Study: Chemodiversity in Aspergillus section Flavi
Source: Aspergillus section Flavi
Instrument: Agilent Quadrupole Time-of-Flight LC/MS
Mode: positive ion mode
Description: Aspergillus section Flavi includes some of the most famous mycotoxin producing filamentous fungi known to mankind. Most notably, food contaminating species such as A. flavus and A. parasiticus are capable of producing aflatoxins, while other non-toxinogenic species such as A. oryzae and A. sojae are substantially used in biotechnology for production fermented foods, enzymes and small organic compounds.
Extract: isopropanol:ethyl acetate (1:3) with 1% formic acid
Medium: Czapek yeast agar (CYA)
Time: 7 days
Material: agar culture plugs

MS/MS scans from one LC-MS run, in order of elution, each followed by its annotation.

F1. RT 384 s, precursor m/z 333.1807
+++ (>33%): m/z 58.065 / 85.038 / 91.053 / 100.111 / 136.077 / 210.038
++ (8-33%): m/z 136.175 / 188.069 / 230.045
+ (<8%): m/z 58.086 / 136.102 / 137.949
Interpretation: No annotation.

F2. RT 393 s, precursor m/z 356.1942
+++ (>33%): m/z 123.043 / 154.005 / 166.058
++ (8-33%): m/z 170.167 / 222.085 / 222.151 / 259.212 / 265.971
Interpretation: Unassigned.

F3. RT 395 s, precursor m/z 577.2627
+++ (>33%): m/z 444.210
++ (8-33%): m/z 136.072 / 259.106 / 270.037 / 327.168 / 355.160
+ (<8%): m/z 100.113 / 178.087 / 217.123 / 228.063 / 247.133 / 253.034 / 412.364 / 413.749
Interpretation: Unknown.

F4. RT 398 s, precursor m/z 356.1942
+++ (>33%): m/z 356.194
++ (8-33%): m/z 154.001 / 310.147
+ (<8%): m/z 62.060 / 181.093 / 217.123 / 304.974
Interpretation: No annotation.

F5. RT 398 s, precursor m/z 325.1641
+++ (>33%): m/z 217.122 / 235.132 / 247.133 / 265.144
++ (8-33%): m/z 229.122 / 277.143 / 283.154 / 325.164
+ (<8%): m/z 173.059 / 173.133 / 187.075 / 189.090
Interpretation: C17H25O6+; most likely C17H24O6 as [M+H]+. No structure assigned.
Peak assignments: m/z 173.059 C11H9O2+; m/z 189.090 C12H13O2+; m/z 217.122 C14H17O2+; m/z 229.122 C15H17O2+; m/z 235.132 C14H19O3+; m/z 247.133 C15H19O3+; m/z 265.144 C15H21O4+; m/z 277.143 C16H21O4+; m/z 283.154 C15H23O5+; m/z 325.164 C17H25O6+ (precursor)

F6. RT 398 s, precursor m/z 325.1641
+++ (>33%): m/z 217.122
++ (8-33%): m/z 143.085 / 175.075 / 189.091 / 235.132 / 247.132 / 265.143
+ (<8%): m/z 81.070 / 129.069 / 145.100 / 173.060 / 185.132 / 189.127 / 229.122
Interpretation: C17H25O6+; most likely C17H24O6 as [M+H]+. No structure assigned.
Peak assignments: m/z 81.070 C6H9+; m/z 129.069 C10H9+; m/z 143.085 C11H11+; m/z 145.100 C11H13+; m/z 173.060 C11H9O2+; m/z 175.075 C11H11O2+; m/z 185.132 C14H17+; m/z 189.091 C12H13O2+; m/z 189.127 C13H17O+; m/z 217.122 C14H17O2+; m/z 229.122 C15H17O2+; m/z 235.132 C14H19O3+; m/z 247.132 C15H19O3+; m/z 265.143 C15H21O4+

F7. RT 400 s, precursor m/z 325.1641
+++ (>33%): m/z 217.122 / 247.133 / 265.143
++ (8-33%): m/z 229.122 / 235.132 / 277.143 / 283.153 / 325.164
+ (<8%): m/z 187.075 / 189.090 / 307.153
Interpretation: C17H25O6+; most likely C17H24O6 as [M+H]+. No structure assigned.
Peak assignments: m/z 217.122 C14H17O2+; m/z 229.122 C15H17O2+; m/z 235.132 C14H19O3+; m/z 247.133 C15H19O3+; m/z 265.143 C15H21O4+; m/z 277.143 C16H21O4+; m/z 283.153 C15H23O5+; m/z 325.164 C17H25O6+ (precursor)

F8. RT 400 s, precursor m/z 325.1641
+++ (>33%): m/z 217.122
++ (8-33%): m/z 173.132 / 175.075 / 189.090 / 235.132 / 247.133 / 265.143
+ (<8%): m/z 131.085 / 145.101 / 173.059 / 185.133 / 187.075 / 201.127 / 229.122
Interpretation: C17H25O6+; most likely C17H24O6 as [M+H]+. No structure assigned.
Peak assignments: m/z 131.085 C10H11+; m/z 145.101 C11H13+; m/z 173.059 C11H9O2+; m/z 173.132 C13H17+; m/z 175.075 C11H11O2+; m/z 185.133 C14H17+; m/z 189.090 C12H13O2+; m/z 201.127 C14H17O+; m/z 217.122 C14H17O2+; m/z 229.122 C15H17O2+; m/z 235.132 C14H19O3+; m/z 247.133 C15H19O3+; m/z 265.143 C15H21O4+

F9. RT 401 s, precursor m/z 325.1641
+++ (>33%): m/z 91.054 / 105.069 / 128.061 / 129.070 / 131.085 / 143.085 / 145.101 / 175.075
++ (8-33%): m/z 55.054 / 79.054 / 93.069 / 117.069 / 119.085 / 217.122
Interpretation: C17H25O6+; most likely C17H24O6 as [M+H]+. No structure assigned.
Peak assignments: m/z 55.054 C4H7+; m/z 79.054 C6H7+; m/z 91.054 C7H7+; m/z 93.069 C7H9+; m/z 105.069 C8H9+; m/z 117.069 C9H9+; m/z 119.085 C9H11+; m/z 128.061 C10H8+•; m/z 129.070 C10H9+; m/z 131.085 C10H11+; m/z 143.085 C11H11+; m/z 145.101 C11H13+; m/z 175.075 C11H11O2+; m/z 217.122 C14H17O2+

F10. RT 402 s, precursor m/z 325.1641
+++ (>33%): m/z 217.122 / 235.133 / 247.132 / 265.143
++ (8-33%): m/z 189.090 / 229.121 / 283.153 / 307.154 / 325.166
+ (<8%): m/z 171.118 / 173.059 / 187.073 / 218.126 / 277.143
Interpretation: C17H25O6+; most likely C17H24O6 as [M+H]+. No structure assigned.
Peak assignments: m/z 189.090 C12H13O2+; m/z 217.122 C14H17O2+; m/z 229.121 C15H17O2+; m/z 235.133 C14H19O3+; m/z 247.132 C15H19O3+; m/z 265.143 C15H21O4+; m/z 277.143 C16H21O4+; m/z 283.153 C15H23O5+; m/z 307.154 C17H23O5+; m/z 325.166 C17H25O6+ (precursor)

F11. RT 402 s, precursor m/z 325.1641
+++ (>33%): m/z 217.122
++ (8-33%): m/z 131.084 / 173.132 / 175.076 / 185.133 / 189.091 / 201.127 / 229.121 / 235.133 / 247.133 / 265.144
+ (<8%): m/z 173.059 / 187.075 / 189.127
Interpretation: C17H25O6+; most likely C17H24O6 as [M+H]+. No structure assigned.
Peak assignments: m/z 131.084 C10H11+; m/z 173.059 C11H9O2+; m/z 173.132 C13H17+; m/z 175.076 C11H11O2+; m/z 185.133 C14H17+; m/z 189.091 C12H13O2+; m/z 189.127 C13H17O+; m/z 201.127 C14H17O+; m/z 217.122 C14H17O2+; m/z 229.121 C15H17O2+; m/z 235.133 C14H19O3+; m/z 247.133 C15H19O3+; m/z 265.144 C15H21O4+

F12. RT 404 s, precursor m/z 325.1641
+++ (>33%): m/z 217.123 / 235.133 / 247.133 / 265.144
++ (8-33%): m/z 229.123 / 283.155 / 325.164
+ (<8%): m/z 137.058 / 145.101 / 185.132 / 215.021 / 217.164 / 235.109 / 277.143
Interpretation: C17H25O6+; most likely C17H24O6 as [M+H]+. No structure assigned.
Peak assignments: m/z 185.132 C14H17+; m/z 217.123 C14H17O2+; m/z 229.123 C15H17O2+; m/z 235.133 C14H19O3+; m/z 247.133 C15H19O3+; m/z 265.144 C15H21O4+; m/z 277.143 C16H21O4+; m/z 283.155 C15H23O5+; m/z 325.164 C17H25O6+ (precursor)

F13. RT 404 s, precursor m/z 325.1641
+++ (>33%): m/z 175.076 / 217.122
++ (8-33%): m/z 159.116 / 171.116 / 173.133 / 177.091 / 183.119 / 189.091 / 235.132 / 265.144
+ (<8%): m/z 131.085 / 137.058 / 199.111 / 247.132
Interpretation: C17H25O6+; most likely C17H24O6 as [M+H]+. No structure assigned.
Peak assignments: m/z 131.085 C10H11+; m/z 159.116 C12H15+; m/z 171.116 C13H15+; m/z 173.133 C13H17+; m/z 175.076 C11H11O2+; m/z 177.091 C11H13O2+; m/z 189.091 C12H13O2+; m/z 199.111 C14H15O+; m/z 217.122 C14H17O2+; m/z 235.132 C14H19O3+; m/z 247.132 C15H19O3+; m/z 265.144 C15H21O4+

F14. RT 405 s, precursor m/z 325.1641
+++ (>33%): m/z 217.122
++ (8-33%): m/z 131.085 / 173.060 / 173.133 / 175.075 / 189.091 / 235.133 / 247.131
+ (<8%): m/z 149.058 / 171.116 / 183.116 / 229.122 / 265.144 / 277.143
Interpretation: C17H25O6+; most likely C17H24O6 as [M+H]+. No structure assigned.
Peak assignments: m/z 131.085 C10H11+; m/z 171.116 C13H15+; m/z 173.060 C11H9O2+; m/z 173.133 C13H17+; m/z 175.075 C11H11O2+; m/z 183.116 C14H15+; m/z 189.091 C12H13O2+; m/z 217.122 C14H17O2+; m/z 229.122 C15H17O2+; m/z 235.133 C14H19O3+; m/z 247.131 C15H19O3+; m/z 265.144 C15H21O4+; m/z 277.143 C16H21O4+

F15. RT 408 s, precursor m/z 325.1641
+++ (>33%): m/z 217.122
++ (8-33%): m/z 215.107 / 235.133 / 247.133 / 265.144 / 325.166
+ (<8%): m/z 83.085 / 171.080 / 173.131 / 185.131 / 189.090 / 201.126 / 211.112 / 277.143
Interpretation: C17H25O6+; most likely C17H24O6 as [M+H]+. No structure assigned.
Peak assignments: m/z 171.080 C12H11O+; m/z 189.090 C12H13O2+; m/z 201.126 C14H17O+; m/z 215.107 C14H15O2+; m/z 217.122 C14H17O2+; m/z 235.133 C14H19O3+; m/z 247.133 C15H19O3+; m/z 277.143 C16H21O4+; m/z 325.166 C17H25O6+ (precursor)

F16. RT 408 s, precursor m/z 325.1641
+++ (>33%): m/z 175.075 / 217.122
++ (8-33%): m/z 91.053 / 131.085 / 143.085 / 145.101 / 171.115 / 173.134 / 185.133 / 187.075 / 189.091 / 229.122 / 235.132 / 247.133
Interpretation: C17H25O6+; most likely C17H24O6 as [M+H]+. No structure assigned.
Peak assignments: m/z 131.085 C10H11+; m/z 143.085 C11H11+; m/z 145.101 C11H13+; m/z 175.075 C11H11O2+; m/z 185.133 C14H17+; m/z 189.091 C12H13O2+; m/z 217.122 C14H17O2+; m/z 229.122 C15H17O2+; m/z 235.132 C14H19O3+; m/z 247.133 C15H19O3+

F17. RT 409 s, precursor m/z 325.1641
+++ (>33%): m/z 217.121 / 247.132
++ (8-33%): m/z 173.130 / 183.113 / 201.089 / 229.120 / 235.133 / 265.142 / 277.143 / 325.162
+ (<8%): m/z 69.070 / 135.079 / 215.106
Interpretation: C17H25O6+; most likely C17H24O6 as [M+H]+. No structure assigned.
Peak assignments: m/z 217.121 C14H17O2+; m/z 235.133 C14H19O3+; m/z 247.132 C15H19O3+; m/z 265.142 C15H21O4+; m/z 277.143 C16H21O4+; m/z 325.162 C17H25O6+ (precursor)

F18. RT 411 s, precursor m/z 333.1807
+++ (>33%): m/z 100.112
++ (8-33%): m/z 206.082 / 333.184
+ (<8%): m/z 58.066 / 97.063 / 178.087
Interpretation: Unassigned.

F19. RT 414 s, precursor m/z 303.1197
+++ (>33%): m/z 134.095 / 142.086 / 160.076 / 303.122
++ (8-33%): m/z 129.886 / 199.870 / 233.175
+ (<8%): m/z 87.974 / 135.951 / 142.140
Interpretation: No confident match or formula.

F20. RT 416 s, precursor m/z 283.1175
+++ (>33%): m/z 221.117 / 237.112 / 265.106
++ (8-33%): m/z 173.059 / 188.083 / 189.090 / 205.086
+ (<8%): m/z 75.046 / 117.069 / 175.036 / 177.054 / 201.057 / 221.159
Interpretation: C14H19O6+; most likely C14H18O6 as [M+H]+. No structure assigned.
Candidates for C14H18O6 [M+H]+, with the chance of each: COC1=C(OC)C(=O)C(C(C)(C)CC(=O)O)=C(C)C1=O 0.07; COc1cc(C2OC(=O)C(C)(O)C2C)cc(OC)c1O (in silico) 0.04; something else 0.89
Peak assignments: m/z 117.069 C9H9+; m/z 173.059 C11H9O2+; m/z 177.054 C10H9O3+; m/z 188.083 C12H12O2+•; m/z 189.090 C12H13O2+; m/z 205.086 C12H13O3+; m/z 221.117 C13H17O3+; m/z 237.112 C13H17O4+; m/z 265.106 C14H17O5+

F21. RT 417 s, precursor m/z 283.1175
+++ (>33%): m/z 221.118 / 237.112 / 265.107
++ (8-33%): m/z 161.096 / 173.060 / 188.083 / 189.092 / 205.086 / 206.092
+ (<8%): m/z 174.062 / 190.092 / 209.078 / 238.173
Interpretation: C14H19O6+; most likely C14H18O6 as [M+H]+. No structure assigned.
Candidates for C14H18O6 [M+H]+, with the chance of each: COC1=C(OC)C(=O)C(C(C)(C)CC(=O)O)=C(C)C1=O 0.07; COc1cc(C2OC(=O)C(C)(O)C2C)cc(OC)c1O (in silico) 0.04; something else 0.89
Peak assignments: m/z 161.096 C11H13O+; m/z 173.060 C11H9O2+; m/z 188.083 C12H12O2+•; m/z 205.086 C12H13O3+; m/z 221.118 C13H17O3+; m/z 237.112 C13H17O4+; m/z 265.107 C14H17O5+

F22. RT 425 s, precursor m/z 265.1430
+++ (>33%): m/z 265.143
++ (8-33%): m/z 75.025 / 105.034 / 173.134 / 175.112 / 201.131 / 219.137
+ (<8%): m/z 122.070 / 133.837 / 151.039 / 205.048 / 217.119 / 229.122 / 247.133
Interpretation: The ion is C15H21O4+.
Peak assignments: m/z 105.034 C7H5O+; m/z 151.039 C8H7O3+; m/z 175.112 C12H15O+; m/z 219.137 C14H19O2+; m/z 229.122 C15H17O2+; m/z 247.133 C15H19O3+; m/z 265.143 C15H21O4+ (precursor)

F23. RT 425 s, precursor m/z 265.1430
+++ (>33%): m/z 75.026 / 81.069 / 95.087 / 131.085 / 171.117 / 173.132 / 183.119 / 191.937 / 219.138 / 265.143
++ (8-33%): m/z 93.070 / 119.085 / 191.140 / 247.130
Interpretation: The ion is C15H21O4+.
Peak assignments: m/z 81.069 C6H9+; m/z 93.070 C7H9+; m/z 119.085 C9H11+; m/z 131.085 C10H11+; m/z 173.132 C13H17+; m/z 219.138 C14H19O2+; m/z 265.143 C15H21O4+ (precursor)

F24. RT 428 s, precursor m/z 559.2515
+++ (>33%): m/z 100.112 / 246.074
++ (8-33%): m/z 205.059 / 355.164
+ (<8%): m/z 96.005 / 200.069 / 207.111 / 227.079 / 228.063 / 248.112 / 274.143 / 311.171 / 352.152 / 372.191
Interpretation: Unknown.

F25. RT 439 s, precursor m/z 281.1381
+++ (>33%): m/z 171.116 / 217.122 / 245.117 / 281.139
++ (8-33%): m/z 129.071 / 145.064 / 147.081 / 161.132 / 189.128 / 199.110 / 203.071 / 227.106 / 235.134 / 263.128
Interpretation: C15H21O5+; most likely C15H20O5 as [M+H]+. No structure assigned. Class: Prenol lipids.
Candidates for C15H20O5 [M+H]+, with the chance of each: Koningic acid, CC(C)C1CCC2(CO2)C2C(=O)OCC(C(=O)O)=CC12 0.46; CC(C)C1CCC2=C(C(=O)OC2)C1C=C(CO)C(=O)O 0.30; Flakinin A, CC(C)C1C(O)C2OC(=O)C3CC4OC(=O)C1C4C32C 0.04; something else 0.20
Peak assignments: m/z 145.064 C10H9O+; m/z 147.081 C10H11O+; m/z 161.132 C12H17+; m/z 171.116 C13H15+; m/z 189.128 C13H17O+; m/z 203.071 C12H11O3+; m/z 217.122 C14H17O2+; m/z 227.106 C15H15O2+; m/z 235.134 C14H19O3+; m/z 245.117 C15H17O3+; m/z 263.128 C15H19O4+; m/z 281.139 C15H21O5+ (precursor)

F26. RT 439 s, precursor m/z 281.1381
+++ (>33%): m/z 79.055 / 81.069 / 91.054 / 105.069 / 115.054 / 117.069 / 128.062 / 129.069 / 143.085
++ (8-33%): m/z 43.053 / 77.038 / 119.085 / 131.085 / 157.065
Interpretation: C15H21O5+; most likely C15H20O5 as [M+H]+. No structure assigned. Class: Prenol lipids.
Candidates for C15H20O5 [M+H]+, with the chance of each: Artemisitene, C=C1C(=O)OC2OC3(C)CCC4C(C)CCC1C24OO3 0.35; something else 0.65
Peak assignments: m/z 43.053 C3H7+; m/z 77.038 C6H5+; m/z 81.069 C6H9+; m/z 91.054 C7H7+; m/z 105.069 C8H9+; m/z 115.054 C9H7+; m/z 117.069 C9H9+; m/z 119.085 C9H11+; m/z 128.062 C10H8+•; m/z 129.069 C10H9+; m/z 131.085 C10H11+; m/z 143.085 C11H11+

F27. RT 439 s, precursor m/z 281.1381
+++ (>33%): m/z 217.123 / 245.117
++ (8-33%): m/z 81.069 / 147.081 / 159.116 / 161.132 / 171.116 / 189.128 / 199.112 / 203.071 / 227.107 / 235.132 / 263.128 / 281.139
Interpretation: C15H21O5+; most likely C15H20O5 as [M+H]+. No structure assigned. Class: Prenol lipids.
Candidates for C15H20O5 [M+H]+, with the chance of each: Koningic acid, CC(C)C1CCC2(CO2)C2C(=O)OCC(C(=O)O)=CC12 0.46; CC(C)C1CCC2=C(C(=O)OC2)C1C=C(CO)C(=O)O 0.30; Flakinin A, CC(C)C1C(O)C2OC(=O)C3CC4OC(=O)C1C4C32C 0.04; something else 0.20
Peak assignments: m/z 81.069 C6H9+; m/z 159.116 C12H15+; m/z 161.132 C12H17+; m/z 171.116 C13H15+; m/z 189.128 C13H17O+; m/z 199.112 C14H15O+; m/z 203.071 C12H11O3+; m/z 217.123 C14H17O2+; m/z 227.107 C15H15O2+; m/z 235.132 C14H19O3+; m/z 245.117 C15H17O3+; m/z 263.128 C15H19O4+; m/z 281.139 C15H21O5+ (precursor)

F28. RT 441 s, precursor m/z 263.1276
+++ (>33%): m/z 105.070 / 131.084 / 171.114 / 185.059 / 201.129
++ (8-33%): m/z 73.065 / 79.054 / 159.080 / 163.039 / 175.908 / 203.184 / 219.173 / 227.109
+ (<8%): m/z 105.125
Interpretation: The ion is C15H19O4+.
Peak assignments: m/z 73.065 C4H9O+; m/z 79.054 C6H7+; m/z 105.070 C8H9+; m/z 131.084 C10H11+; m/z 159.080 C11H11O+; m/z 163.039 C9H7O3+; m/z 185.059 C12H9O2+

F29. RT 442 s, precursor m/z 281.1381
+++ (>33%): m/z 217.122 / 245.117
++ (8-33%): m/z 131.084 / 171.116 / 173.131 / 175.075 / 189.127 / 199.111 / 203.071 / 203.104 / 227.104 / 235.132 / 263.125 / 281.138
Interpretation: C15H21O5+; most likely C15H20O5 as [M+H]+. No structure assigned. Class: Prenol lipids.
Candidates for C15H20O5 [M+H]+, with the chance of each: Koningic acid, CC(C)C1CCC2(CO2)C2C(=O)OCC(C(=O)O)=CC12 0.46; CC(C)C1CCC2=C(C(=O)OC2)C1C=C(CO)C(=O)O 0.30; Flakinin A, CC(C)C1C(O)C2OC(=O)C3CC4OC(=O)C1C4C32C 0.04; something else 0.20
Peak assignments: m/z 131.084 C10H11+; m/z 171.116 C13H15+; m/z 175.075 C11H11O2+; m/z 189.127 C13H17O+; m/z 199.111 C14H15O+; m/z 217.122 C14H17O2+; m/z 235.132 C14H19O3+; m/z 245.117 C15H17O3+; m/z 281.138 C15H21O5+ (precursor)

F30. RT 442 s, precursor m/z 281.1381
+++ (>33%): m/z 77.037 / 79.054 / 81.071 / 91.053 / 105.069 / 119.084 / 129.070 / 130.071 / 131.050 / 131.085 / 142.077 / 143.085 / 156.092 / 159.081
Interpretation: C15H21O5+; most likely C15H20O5 as [M+H]+. No structure assigned.
Peak assignments: m/z 77.037 C6H5+; m/z 79.054 C6H7+; m/z 91.053 C7H7+; m/z 105.069 C8H9+; m/z 119.084 C9H11+; m/z 129.070 C10H9+; m/z 131.085 C10H11+; m/z 142.077 C11H10+•; m/z 143.085 C11H11+; m/z 159.081 C11H11O+

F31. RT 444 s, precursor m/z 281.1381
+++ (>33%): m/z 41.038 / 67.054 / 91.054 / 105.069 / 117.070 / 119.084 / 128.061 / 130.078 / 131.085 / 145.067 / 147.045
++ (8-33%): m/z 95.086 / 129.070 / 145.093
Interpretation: The ion is C15H21O5+.
Peak assignments: m/z 41.038 C3H5+; m/z 67.054 C5H7+; m/z 91.054 C7H7+; m/z 95.086 C7H11+; m/z 105.069 C8H9+; m/z 117.070 C9H9+; m/z 119.084 C9H11+; m/z 128.061 C10H8+•; m/z 129.070 C10H9+; m/z 130.078 C10H10+•; m/z 131.085 C10H11+

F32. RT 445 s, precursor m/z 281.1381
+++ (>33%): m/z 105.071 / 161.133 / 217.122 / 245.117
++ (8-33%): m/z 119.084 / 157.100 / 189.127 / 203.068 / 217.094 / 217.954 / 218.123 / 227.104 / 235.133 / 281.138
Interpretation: The ion is C15H21O5+.
Peak assignments: m/z 119.084 C9H11+; m/z 157.100 C12H13+; m/z 161.133 C12H17+; m/z 189.127 C13H17O+; m/z 217.122 C14H17O2+; m/z 235.133 C14H19O3+; m/z 245.117 C15H17O3+; m/z 281.138 C15H21O5+ (precursor)

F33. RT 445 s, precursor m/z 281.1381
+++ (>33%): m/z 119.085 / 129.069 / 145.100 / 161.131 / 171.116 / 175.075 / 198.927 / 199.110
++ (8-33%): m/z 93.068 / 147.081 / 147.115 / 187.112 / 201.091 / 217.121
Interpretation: The ion is C15H21O5+.
Peak assignments: m/z 119.085 C9H11+; m/z 129.069 C10H9+; m/z 145.100 C11H13+; m/z 147.081 C10H11O+; m/z 171.116 C13H15+; m/z 175.075 C11H11O2+; m/z 187.112 C13H15O+; m/z 201.091 C13H13O2+; m/z 217.121 C14H17O2+
